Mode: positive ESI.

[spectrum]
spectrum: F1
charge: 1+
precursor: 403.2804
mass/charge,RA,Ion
106.0486,48,C3H8NO3+
116.0331,5,C4H6NO3+
135.1147,4,
145.0608,24,C5H9N2O3+
149.1316,14,C11H17+
163.0725,11,
205.1951,4,C15H25+
223.2039,19,C15H27O+
224.2320,5,
252.2307,17,C16H30NO+
269.1709,4,
270.2451,11,
271.2407,4,
281.2260,4,
298.2371,100,C17H32NO3+
299.2453,10,
299.8107,4,
300.2469,5,
367.2624,8,
385.2717,56,
386.2796,10,
401.2416,6,
ID: Likely formula C20H38N2O6 ([M+H]+, ion C20H39N2O6+). Class: Carboxylic acids and derivatives. Retention 5.5 min.
Structure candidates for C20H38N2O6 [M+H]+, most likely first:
  CC(C)CCCCCCCCCC(O)CC(=O)NCC(=O)NC(CO)C(=O)O (in silico): 12%
  CCCCCCCCCCCCC(O)CC(=O)NCC(=O)NC(CO)C(=O)O (in silico): 6%
  other: 82%

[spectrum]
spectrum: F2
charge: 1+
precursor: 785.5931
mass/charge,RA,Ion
161.1321,2,
175.1478,2,
195.1379,3,
215.1790,4,
221.1545,3,
229.1942,2,
243.2097,2,
247.1695,3,
261.1835,2,
275.1998,2,
321.2573,2,
339.2675,5,C24H35O+
340.2719,2,
357.2789,100,C24H37O2+
358.2820,25,
359.2842,3,
375.2889,16,C24H39O3+
376.2935,5,
393.3005,2,
767.5793,3,
768.5865,2,
785.5929,12,C48H81O8+ (precursor)
ID: The ion is C48H81O8+. Class: Steroids and steroid derivatives. Retention 5.5 min.

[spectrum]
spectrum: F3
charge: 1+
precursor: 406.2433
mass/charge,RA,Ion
79.0555,2,
83.0835,1,
85.0645,1,
93.0700,5,C7H9+
105.0673,1,
107.0849,11,C8H11+
121.1002,5,C9H13+
149.1319,100,C11H17+
150.1350,7,
167.1437,3,
209.1536,3,
267.1958,1,
269.1742,11,C15H25O4+
298.2407,1,
299.2428,1,
327.2140,2,
329.1942,54,C17H29O6+ loss of C2H7NO2
330.1973,11,
ID: Likely formula C19H32O8 ([M+NH4]+, ion C19H36NO8+). Class: Carboxylic acids and derivatives. Retention 5.4 min.

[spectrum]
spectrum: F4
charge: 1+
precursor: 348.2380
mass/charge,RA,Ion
81.0684,17,
83.0909,3,
95.0847,43,C7H11+
99.0794,4,
109.1010,15,C8H13+
149.0952,7,C10H13O+
151.1470,100,C11H19+
152.1505,7,
191.1799,4,
199.1646,3,
211.1665,40,
212.1700,22,
271.1904,56,C15H27O4+ loss of C2H7NO2
272.1849,4,C14H26NO4+ loss of C3H8O2
273.1911,6,
284.2923,4,
285.2982,4,
298.1247,4,
298.2771,4,
299.2846,4,
331.2662,7,
346.3329,17,
ID: Likely formula C17H30O6 ([M+NH4]+, ion C17H34NO6+). Class: Carboxylic acids and derivatives. Retention 5.7 min.
Structure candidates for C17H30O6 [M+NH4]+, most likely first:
  (3,7-diacetyloxy-2,8-dimethylnonan-5-yl) acetate, CC(=O)OC(CC(OC(C)=O)C(C)C)CC(OC(C)=O)C(C)C: 13%
  CCCCCCCCC(OC(C)=O)C(COC(C)=O)OC(C)=O (in silico): 11%
  other: 76%

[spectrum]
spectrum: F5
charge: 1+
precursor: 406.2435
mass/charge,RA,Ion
79.0537,7,C6H7+
81.0691,4,C6H9+
93.0637,3,
95.0841,3,
107.0829,14,
121.0982,5,
125.0966,4,
130.0495,3,
135.1158,3,
149.1316,100,C11H17+
150.1353,9,
165.1290,3,
189.1633,9,C14H21+
207.1730,12,C14H23O+
209.1513,9,
267.1965,15,
269.1701,10,
327.2176,10,
328.2320,3,
329.1954,53,C17H29O6+ loss of C2H7NO2
330.2008,9,
331.2061,3,
ID: Likely formula C19H32O8 ([M+NH4]+, ion C19H36NO8+). Class: Carboxylic acids and derivatives. Retention 5.3 min.

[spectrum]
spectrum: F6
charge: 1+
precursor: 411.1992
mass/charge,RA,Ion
79.0531,1,C6H7+
93.0694,2,C7H9+
94.0737,1,
107.0844,3,C8H11+
119.0831,1,
121.1013,2,C9H13+
149.1321,13,C11H17+
150.1360,1,
151.0714,1,C7H12NaO2+
163.1162,1,
175.1470,1,C13H19+
209.1521,1,C13H21O2+
231.1386,1,
291.1562,3,
329.1964,1,
349.1929,1,
351.1354,1,
351.1773,13,
352.1780,1,
387.1601,1,
409.2190,3,
411.1992,100,C19H32NaO8+ (precursor)
ID: Likely formula C19H32O8 ([M+Na]+, ion C19H32NaO8+). Class: Carboxylic acids and derivatives. Retention 5.4 min.

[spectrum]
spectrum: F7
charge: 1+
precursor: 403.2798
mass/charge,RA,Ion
106.0483,23,
111.1170,4,
116.0308,3,
121.1001,4,
135.1159,6,C10H15+
145.0599,26,C5H9N2O3+
149.1317,4,
163.0712,26,C5H11N2O4+
189.1641,3,
223.2065,14,
252.2314,15,C16H30NO+
270.2407,12,C16H32NO2+
280.2241,5,
298.2372,100,C17H32NO3+
299.2403,18,
329.1936,6,C17H29O6+ loss of C3H10N2
367.2586,11,C20H35N2O4+ loss of 2 H2O
368.2659,5,
385.2713,70,
385.3690,3,
386.2726,18,
403.2804,11,C20H39N2O6+ (precursor)
ID: Likely formula C20H38N2O6 ([M+H]+, ion C20H39N2O6+). Class: Carboxylic acids and derivatives. Retention 5.5 min.
Structure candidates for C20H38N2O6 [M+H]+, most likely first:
  CC(C)CCCCCCCCCC(O)CC(=O)NCC(=O)NC(CO)C(=O)O (in silico): 12%
  CCCCCCCCCCCCC(O)CC(=O)NCC(=O)NC(CO)C(=O)O (in silico): 6%
  other: 82%

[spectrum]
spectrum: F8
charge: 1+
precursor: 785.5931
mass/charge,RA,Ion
135.1158,2,
149.1329,2,
161.1324,2,
175.1477,2,
195.1379,2,
215.1794,5,C16H23+
221.1529,3,
243.2105,3,
247.1685,3,
261.1846,2,
275.2001,2,
321.2567,3,
339.2677,6,C24H35O+
357.2787,100,C24H37O2+
358.2819,26,
359.2849,3,
375.2894,17,C24H39O3+
376.2934,6,
393.3005,2,
767.5851,3,
768.5857,2,
785.5927,13,C48H81O8+ (precursor)
ID: The ion is C48H81O8+. Class: Steroids and steroid derivatives. Retention 5.5 min.

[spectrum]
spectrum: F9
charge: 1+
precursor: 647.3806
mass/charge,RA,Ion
117.0937,4,
121.1034,7,
123.1167,6,C9H15+
149.1307,7,
173.1281,5,
189.1223,7,
189.1619,6,C14H21+
197.1312,4,C15H17+
199.0960,5,C10H15O4+
271.1712,5,
272.1708,5,
283.1885,5,C16H27O4+
331.1898,4,C20H27O4+
407.3299,14,C29H43O+
435.3200,6,
453.3362,100,C30H45O3+
454.3379,26,
471.3505,9,
634.7175,5,
644.0024,4,
645.3565,5,
647.3804,47,C36H55O10+ (precursor)
ID: The ion is C36H55O10+. Retention 5.2 min.
Structure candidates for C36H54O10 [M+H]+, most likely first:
  CC1(C(=O)O)CCC2(C)CCC3(C)C(=CC(=O)C4C5(C)CCC(OC6OC(C(=O)O)C(O)C(O)C6O)C(C)(C)C5CCC43C)C2C1: 15%
  other: 85%

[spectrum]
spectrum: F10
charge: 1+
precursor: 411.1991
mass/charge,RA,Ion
79.0517,1,
83.0851,2,C6H11+
85.0263,1,
93.0704,4,C7H9+
107.0848,2,C8H11+
108.0895,2,
109.1035,1,
149.1315,19,C11H17+
150.1362,2,
184.0931,1,
209.1528,1,
289.1680,1,
291.1581,2,C17H23O4+
349.1992,2,
351.1790,13,C19H27O6+ loss of H5NaO2
352.1838,2,
370.3133,1,
384.8264,1,
409.1435,1,
409.2188,7,
411.1988,100,C19H32NaO8+ (precursor)
ID: Likely formula C19H32O8 ([M+Na]+, ion C19H32NaO8+). Class: Carboxylic acids and derivatives. Retention 5.4 min.

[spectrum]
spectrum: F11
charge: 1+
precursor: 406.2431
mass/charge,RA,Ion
79.0535,3,
81.0679,2,
93.0690,6,C7H9+
107.0845,9,C8H11+
119.0847,1,
121.1021,4,
149.1320,100,C11H17+
150.1349,8,
167.1446,2,
189.1575,2,
209.1533,5,C13H21O2+
227.1628,1,
267.1917,3,
269.1730,8,C15H25O4+
329.1963,47,
330.1974,10,
406.2408,1,C19H36NO8+ (precursor)
ID: Likely formula C19H32O8 ([M+NH4]+, ion C19H36NO8+). Class: Carboxylic acids and derivatives. Retention 5.4 min.

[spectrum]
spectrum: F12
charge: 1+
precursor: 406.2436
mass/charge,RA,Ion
79.0524,4,
93.0687,8,C7H9+
107.0839,24,
119.0848,2,
121.1002,9,C9H13+
125.0931,2,
147.1144,2,
149.1314,100,C11H17+
150.1345,7,
167.1423,2,
169.1195,2,
189.1651,2,
207.1747,3,
209.1538,4,
267.2028,2,
269.1742,13,C15H25O4+
300.2916,2,
327.2150,3,
328.2228,2,
329.1947,46,C17H29O6+ loss of C2H7NO2
330.1992,7,
331.1989,3,
ID: Likely formula C19H32O8 ([M+NH4]+, ion C19H36NO8+). Class: Carboxylic acids and derivatives. Retention 5.4 min.

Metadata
Source: Homo sapiens
MS platform: maXis impact HD
Study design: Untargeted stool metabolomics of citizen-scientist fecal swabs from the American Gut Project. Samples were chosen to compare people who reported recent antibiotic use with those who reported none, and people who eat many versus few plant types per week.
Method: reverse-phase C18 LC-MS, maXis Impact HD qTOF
Material: stool (fecal swab)
Extract: 90% ethanol-water
Study: American Gut Phase 1 - Metabolomics
